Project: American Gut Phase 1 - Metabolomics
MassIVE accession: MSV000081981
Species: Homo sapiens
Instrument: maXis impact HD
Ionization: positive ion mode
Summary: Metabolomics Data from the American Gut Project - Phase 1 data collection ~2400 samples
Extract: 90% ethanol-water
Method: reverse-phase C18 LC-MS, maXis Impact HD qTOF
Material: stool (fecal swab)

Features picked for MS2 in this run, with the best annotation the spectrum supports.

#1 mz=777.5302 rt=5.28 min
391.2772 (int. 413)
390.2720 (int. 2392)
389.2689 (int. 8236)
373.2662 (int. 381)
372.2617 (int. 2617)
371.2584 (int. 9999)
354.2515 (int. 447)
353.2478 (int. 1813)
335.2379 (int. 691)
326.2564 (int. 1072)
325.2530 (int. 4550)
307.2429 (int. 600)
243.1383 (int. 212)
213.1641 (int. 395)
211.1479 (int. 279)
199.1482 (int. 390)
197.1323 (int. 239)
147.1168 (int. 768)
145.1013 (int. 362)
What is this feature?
Fragments: 389.2689 C24H37O4+, 371.2584 C24H35O3+, 325.2530 C23H33O+. Composition C48H73O8+; not identified further. (p = 1.00)

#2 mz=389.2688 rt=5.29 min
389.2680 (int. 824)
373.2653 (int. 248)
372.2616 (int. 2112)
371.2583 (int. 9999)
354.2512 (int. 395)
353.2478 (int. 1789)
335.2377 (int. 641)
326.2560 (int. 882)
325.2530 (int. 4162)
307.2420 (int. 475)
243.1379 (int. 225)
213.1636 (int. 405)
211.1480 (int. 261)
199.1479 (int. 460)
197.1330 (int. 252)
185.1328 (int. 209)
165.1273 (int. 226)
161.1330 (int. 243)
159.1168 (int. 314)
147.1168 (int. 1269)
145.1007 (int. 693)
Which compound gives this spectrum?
Main product ions: 371.2583 C24H35O3+, 353.2478 C24H33O2+, 325.2530 C23H33O+. Composition C24H37O4+; not identified further. Class: Steroids and steroid derivatives. (p = 1.00)

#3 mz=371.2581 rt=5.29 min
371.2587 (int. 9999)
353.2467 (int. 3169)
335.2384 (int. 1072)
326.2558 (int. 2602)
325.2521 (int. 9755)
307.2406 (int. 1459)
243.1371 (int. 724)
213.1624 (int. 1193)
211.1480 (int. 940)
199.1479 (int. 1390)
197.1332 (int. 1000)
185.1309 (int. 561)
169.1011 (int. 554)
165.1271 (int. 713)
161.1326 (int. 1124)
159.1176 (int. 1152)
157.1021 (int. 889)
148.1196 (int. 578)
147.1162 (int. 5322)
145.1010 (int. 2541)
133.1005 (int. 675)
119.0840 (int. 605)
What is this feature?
Peaks explained: 353.2467 C24H33O2+, 325.2521 C23H33O+, 307.2406 C23H31+, 199.1479 C15H19+, 147.1162 C11H15+, 145.1010 C11H13+. Composition C24H35O3+; not identified further. Class: Steroids and steroid derivatives. May be an in-source fragment. (p = 1.00)

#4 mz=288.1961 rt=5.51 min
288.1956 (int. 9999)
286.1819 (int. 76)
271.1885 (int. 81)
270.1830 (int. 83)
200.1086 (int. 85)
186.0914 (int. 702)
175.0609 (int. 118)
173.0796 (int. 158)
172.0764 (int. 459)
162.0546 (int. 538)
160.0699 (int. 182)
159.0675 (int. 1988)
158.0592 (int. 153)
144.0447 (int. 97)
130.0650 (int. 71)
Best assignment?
Peaks explained: 186.0914 C12H12NO+, 172.0764 C11H10NO+, 162.0546 C9H8NO2+. Composition C18H26NO2+; not identified further. Class: Quinolines and derivatives. (p = 1.00)

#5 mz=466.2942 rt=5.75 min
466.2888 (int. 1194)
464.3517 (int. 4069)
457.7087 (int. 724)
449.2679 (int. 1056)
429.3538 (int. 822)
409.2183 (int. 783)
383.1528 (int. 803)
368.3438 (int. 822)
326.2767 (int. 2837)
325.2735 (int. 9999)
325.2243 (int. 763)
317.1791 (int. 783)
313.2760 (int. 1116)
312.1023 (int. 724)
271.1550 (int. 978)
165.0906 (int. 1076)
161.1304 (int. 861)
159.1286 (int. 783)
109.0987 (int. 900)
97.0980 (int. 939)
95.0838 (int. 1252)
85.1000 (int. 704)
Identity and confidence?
Fragment formulas: 325.2735 C20H37O3+, 165.0906 C10H13O2+. Level 3: LPE 17:1 | C22H44NO7P | [M+H]+.

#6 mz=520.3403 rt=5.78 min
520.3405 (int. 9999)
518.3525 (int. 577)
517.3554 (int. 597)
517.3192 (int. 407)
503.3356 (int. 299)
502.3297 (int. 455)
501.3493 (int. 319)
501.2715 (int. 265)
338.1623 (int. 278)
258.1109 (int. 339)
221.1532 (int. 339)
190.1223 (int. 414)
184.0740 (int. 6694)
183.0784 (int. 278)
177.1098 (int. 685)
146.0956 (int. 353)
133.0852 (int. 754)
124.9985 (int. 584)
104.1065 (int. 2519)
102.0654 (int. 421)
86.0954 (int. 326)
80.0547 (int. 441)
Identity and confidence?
Main product ions: 502.3297 C26H49NO6P+, 184.0740 C5H15NO4P+, 104.1065 C5H14NO+. [M+H]+ of LPC 18:2, C26H50NO7P (rule-based lipid annotation). Double-bond position and branching are not determined.

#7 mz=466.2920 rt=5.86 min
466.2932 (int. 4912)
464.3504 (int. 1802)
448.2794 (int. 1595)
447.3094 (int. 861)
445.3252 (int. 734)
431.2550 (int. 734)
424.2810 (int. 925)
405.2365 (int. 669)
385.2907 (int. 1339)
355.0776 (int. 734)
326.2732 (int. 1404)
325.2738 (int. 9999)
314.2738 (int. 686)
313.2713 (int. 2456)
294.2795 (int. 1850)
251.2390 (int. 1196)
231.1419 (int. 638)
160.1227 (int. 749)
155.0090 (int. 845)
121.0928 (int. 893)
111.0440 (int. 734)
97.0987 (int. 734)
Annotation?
Assigned ions: 431.2550 C22H40O6P+, 424.2810 C20H43NO6P+, 325.2738 C20H37O3+, 294.2795 C19H36NO+, 111.0440 C6H7O2+. Lipid: LPE 17:1 (C22H44NO7P, [M+H]+).

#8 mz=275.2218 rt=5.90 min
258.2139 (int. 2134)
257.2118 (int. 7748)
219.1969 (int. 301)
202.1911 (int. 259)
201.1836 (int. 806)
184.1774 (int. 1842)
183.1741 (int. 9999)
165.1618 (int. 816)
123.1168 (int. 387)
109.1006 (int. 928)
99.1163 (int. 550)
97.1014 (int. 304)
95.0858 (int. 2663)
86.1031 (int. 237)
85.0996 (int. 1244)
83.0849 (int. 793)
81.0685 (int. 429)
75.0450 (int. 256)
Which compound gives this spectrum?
Main product ions: 257.2118 C15H29O3+, 183.1741 C12H23O+, 109.1006 C8H13+, 95.0858 C7H11+. [M+H]+ of MG 12:0, C15H30O4. (p = 0.92)

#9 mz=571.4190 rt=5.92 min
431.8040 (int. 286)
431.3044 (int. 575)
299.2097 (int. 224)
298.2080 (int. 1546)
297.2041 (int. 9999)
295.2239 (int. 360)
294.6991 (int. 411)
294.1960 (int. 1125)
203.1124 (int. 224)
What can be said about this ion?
Composition C30H60NaO8+; not identified further. (p = 0.98)

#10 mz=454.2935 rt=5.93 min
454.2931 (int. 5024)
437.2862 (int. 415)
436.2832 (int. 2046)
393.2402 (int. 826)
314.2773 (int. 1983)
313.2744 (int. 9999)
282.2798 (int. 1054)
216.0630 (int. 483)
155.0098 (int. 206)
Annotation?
Fragments are those of a lysophosphatidylethanolamine. Mass fits LPE 16:0, C21H44NO7P, as [M+H]+.

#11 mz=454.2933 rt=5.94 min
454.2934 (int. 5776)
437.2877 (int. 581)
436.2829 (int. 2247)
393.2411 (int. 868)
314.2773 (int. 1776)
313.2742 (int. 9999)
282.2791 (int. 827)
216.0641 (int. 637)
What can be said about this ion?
Peaks explained: 436.2829 C21H43NO6P+, 393.2411 C19H38O6P+, 313.2742 C19H37O3+, 282.2791 C18H36NO+. Lipid: LPE 16:0 (C21H44NO7P, [M+H]+).

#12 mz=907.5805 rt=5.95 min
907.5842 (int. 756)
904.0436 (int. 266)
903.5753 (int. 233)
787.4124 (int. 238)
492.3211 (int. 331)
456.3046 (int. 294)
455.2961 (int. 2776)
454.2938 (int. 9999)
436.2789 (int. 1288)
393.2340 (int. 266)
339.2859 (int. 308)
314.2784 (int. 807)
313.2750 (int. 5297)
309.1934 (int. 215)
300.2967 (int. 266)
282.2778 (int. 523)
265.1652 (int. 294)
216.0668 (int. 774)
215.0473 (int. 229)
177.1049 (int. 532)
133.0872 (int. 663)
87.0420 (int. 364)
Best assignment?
Composition C42H89N2O14P2+; not identified further. Class: Glycerophospholipids. (p = 1.00)

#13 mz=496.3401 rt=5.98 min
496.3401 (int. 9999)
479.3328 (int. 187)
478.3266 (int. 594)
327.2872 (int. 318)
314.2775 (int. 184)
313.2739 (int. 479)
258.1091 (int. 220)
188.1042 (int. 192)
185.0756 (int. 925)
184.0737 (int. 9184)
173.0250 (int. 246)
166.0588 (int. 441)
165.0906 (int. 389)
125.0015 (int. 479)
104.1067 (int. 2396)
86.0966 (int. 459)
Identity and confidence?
Fragment formulas: 313.2739 C19H37O3+, 184.0737 C5H15NO4P+, 104.1067 C5H14NO+, 86.0966 C5H12N+. Lipid: LPC 16:0 (C24H50NO7P, [M+H]+).

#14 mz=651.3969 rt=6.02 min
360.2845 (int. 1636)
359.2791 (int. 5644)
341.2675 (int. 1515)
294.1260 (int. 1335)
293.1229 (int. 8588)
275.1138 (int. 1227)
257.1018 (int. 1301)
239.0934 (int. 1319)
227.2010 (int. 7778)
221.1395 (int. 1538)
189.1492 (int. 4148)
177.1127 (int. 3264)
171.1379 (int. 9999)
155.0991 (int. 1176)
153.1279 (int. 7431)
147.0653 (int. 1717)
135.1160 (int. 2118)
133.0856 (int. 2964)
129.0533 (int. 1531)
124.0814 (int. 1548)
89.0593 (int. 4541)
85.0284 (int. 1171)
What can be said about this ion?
Fragments: 293.1229 C12H21O8+, 227.2010 C14H27O2+, 171.1379 C10H19O2+, 153.1279 C10H17O+. C32H59O13+; most likely C32H58O13 as [M+H]+. No structure assigned. (p = 0.97).
Candidates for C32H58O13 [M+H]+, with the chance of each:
  Rha-Rha-C10-C10, CCCCCCCC(CC(=O)O)OC(=O)CC(CCCCCCC)OC1OC(C)C(O)C(O)C1OC1OC(C)C(O)C(O)C1O: 18%
  CCCCCCCC(CC(=O)O)OC(=O)CC(CCCCCCC)OC1OC(C)C(O)C(OC2OC(C)C(O)C(O)C2O)C1O: 7%
  not listed: 75%

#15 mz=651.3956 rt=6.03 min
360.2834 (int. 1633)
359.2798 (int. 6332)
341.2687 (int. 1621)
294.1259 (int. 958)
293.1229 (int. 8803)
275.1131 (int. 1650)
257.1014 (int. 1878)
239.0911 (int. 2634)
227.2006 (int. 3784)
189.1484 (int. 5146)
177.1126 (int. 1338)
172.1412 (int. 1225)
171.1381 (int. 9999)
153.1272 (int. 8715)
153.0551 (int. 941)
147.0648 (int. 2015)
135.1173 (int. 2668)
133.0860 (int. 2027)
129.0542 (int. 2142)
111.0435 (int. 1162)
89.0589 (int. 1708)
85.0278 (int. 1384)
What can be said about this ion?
Fragment formulas: 359.2798 C20H39O5+, 293.1229 C12H21O8+, 227.2006 C14H27O2+, 189.1484 C10H21O3+, 171.1381 C10H19O2+, 153.1272 C10H17O+. C32H59O13+; most likely C32H58O13 as [M+H]+. No structure assigned. Class: Fatty Acyls. (p = 0.96).
Candidates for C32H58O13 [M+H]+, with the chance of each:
  Rha-Rha-C10-C10, CCCCCCCC(CC(=O)O)OC(=O)CC(CCCCCCC)OC1OC(C)C(O)C(O)C1OC1OC(C)C(O)C(O)C1O: 49%
  CCCCCCCC(CC(=O)O)OC(=O)CC(CCCCCCC)OC1OC(C)C(O)C(OC2OC(C)C(O)C(O)C2O)C1O: 8%
  not listed: 43%

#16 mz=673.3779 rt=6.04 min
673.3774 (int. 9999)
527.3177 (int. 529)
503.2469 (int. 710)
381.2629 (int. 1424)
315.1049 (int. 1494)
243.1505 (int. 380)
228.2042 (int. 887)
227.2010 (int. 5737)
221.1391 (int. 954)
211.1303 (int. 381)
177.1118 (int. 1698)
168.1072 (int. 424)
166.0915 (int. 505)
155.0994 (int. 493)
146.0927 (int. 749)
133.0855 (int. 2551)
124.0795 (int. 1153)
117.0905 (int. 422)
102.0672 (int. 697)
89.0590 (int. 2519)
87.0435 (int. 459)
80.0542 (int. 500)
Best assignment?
Main product ions: 527.3177 C26H48NaO9+, 381.2629 C22H37O5+, 315.1049 C12H20NaO8+, 227.2010 C14H27O2+, 89.0590 C4H9O2+, 87.0435 C4H7O2+. C32H58NaO13+; most likely C32H58O13 as [M+Na]+. No structure assigned. (p = 0.99).
Candidates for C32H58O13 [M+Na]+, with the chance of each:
  Rha-Rha-C10-C10, CCCCCCCC(CC(=O)O)OC(=O)CC(CCCCCCC)OC1OC(C)C(O)C(O)C1OC1OC(C)C(O)C(O)C1O: 15%
  CCCCCCCC(CC(=O)O)OC(=O)CC(CCCCCCC)OC1(OC2OC(C)C(O)C(O)C2O)COC(C)C(O)C1O: 3%
  not listed: 82%

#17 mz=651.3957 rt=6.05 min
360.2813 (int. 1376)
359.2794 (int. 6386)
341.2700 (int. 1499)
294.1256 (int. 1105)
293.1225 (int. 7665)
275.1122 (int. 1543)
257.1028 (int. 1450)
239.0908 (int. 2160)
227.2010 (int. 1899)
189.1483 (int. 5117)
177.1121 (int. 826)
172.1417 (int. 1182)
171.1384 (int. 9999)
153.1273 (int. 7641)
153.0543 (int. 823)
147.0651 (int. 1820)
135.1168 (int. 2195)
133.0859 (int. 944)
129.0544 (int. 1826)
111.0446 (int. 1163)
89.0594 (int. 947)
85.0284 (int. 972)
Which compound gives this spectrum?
C32H59O13+; most likely C32H58O13 as [M+H]+. No structure assigned. (p = 0.97).
Candidates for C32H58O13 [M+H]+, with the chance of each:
  Rha-Rha-C10-C10, CCCCCCCC(CC(=O)O)OC(=O)CC(CCCCCCC)OC1OC(C)C(O)C(O)C1OC1OC(C)C(O)C(O)C1O: 49%
  CCCCCCCC(CC(=O)O)OC(=O)CC(CCCCCCC)OC1OC(C)C(O)C(OC2OC(C)C(O)C(O)C2O)C1O: 8%
  not listed: 43%

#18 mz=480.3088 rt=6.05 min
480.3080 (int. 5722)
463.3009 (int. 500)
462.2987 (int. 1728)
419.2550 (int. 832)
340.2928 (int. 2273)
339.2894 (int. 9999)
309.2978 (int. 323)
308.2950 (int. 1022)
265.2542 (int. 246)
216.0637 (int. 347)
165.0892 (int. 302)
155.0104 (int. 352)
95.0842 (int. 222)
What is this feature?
Peaks explained: 462.2987 C23H45NO6P+, 339.2894 C21H39O3+. [M+H]+ of LPE 18:1, C23H46NO7P (rule-based lipid annotation).

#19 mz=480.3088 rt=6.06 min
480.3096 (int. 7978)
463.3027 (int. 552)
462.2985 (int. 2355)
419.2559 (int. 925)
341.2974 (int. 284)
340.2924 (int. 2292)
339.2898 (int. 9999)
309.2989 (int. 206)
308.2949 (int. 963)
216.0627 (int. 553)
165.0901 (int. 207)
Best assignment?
Fragment formulas: 462.2985 C23H45NO6P+, 419.2559 C21H40O6P+, 339.2898 C21H39O3+, 308.2949 C20H38NO+. lysophosphatidylethanolamine; LPE 18:1; C23H46NO7P; [M+H]+.

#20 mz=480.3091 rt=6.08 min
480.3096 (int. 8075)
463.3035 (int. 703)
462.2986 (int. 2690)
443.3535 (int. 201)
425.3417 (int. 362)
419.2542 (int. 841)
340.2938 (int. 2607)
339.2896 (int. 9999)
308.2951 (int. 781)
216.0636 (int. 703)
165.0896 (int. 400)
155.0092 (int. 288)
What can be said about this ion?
Fragments: 462.2986 C23H45NO6P+, 419.2542 C21H40O6P+, 339.2896 C21H39O3+, 308.2951 C20H38NO+. [M+H]+ of LPE 18:1, C23H46NO7P (rule-based lipid annotation).

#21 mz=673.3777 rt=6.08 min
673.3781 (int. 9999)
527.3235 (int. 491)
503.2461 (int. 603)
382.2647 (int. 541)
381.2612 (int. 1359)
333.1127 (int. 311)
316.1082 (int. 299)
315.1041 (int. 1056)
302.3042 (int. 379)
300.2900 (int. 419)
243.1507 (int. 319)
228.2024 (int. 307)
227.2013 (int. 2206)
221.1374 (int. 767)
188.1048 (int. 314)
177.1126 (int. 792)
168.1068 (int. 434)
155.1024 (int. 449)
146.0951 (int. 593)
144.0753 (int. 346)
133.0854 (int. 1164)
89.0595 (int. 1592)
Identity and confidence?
Fragments: 227.2013 C14H27O2+, 89.0595 C4H9O2+. C32H58NaO13+; most likely C32H58O13 as [M+Na]+. No structure assigned. (p = 0.96).
Candidates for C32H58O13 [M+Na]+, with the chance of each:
  Rha-Rha-C10-C10, CCCCCCCC(CC(=O)O)OC(=O)CC(CCCCCCC)OC1OC(C)C(O)C(O)C1OC1OC(C)C(O)C(O)C1O: 15%
  CCCCCCCC(CC(=O)O)OC(=O)CC(CCCCCCC)OC1(OC2OC(C)C(O)C(O)C2O)COC(C)C(O)C1O: 3%
  not listed: 82%

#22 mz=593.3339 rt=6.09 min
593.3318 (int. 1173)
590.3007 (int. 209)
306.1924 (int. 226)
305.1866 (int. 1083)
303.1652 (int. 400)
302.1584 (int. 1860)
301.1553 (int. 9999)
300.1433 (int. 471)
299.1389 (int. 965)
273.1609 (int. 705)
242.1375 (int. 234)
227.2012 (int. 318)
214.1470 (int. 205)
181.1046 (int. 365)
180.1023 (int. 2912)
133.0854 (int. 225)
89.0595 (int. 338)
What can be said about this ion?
Main product ions: 301.1553 C17H21N2O3+, 180.1023 C10H14NO2+. Composition C33H45N4O6+; not identified further. Class: Tetrapyrroles and derivatives. (p = 1.00)

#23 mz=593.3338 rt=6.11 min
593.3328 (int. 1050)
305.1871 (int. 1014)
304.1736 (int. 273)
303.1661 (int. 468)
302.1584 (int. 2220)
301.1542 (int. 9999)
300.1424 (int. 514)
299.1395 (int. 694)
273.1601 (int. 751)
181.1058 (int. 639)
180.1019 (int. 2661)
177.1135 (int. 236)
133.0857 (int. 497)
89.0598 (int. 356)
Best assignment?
Fragments: 301.1542 C17H21N2O3+, 299.1395 C17H19N2O3+, 273.1601 C16H21N2O2+, 180.1019 C10H14NO2+. Composition C33H45N4O6+; not identified further. (p = 1.00)

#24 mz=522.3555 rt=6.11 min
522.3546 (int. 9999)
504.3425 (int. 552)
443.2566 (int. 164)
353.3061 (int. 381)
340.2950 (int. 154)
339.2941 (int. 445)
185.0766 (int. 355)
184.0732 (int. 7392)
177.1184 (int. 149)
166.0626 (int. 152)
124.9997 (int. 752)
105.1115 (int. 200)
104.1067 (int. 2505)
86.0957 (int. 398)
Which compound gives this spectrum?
Fragment formulas: 504.3425 C26H51NO6P+, 184.0732 C5H15NO4P+, 124.9997 C2H6O4P+, 104.1067 C5H14NO+. Level 3: LPC 18:1 | C26H52NO7P | [M+H]+.

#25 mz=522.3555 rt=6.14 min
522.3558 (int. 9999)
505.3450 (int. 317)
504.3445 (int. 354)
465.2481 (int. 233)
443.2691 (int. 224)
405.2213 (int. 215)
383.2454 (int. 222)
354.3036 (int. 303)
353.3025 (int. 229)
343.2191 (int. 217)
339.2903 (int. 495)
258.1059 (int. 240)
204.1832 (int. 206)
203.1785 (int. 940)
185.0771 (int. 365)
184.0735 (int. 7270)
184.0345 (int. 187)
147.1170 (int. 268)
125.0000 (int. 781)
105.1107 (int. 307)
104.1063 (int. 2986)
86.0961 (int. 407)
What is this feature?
Fragments: 184.0735 C5H15NO4P+, 104.1063 C5H14NO+. Lipid: LPC 18:1 (C26H52NO7P, [M+H]+). Double-bond position and branching are not determined.
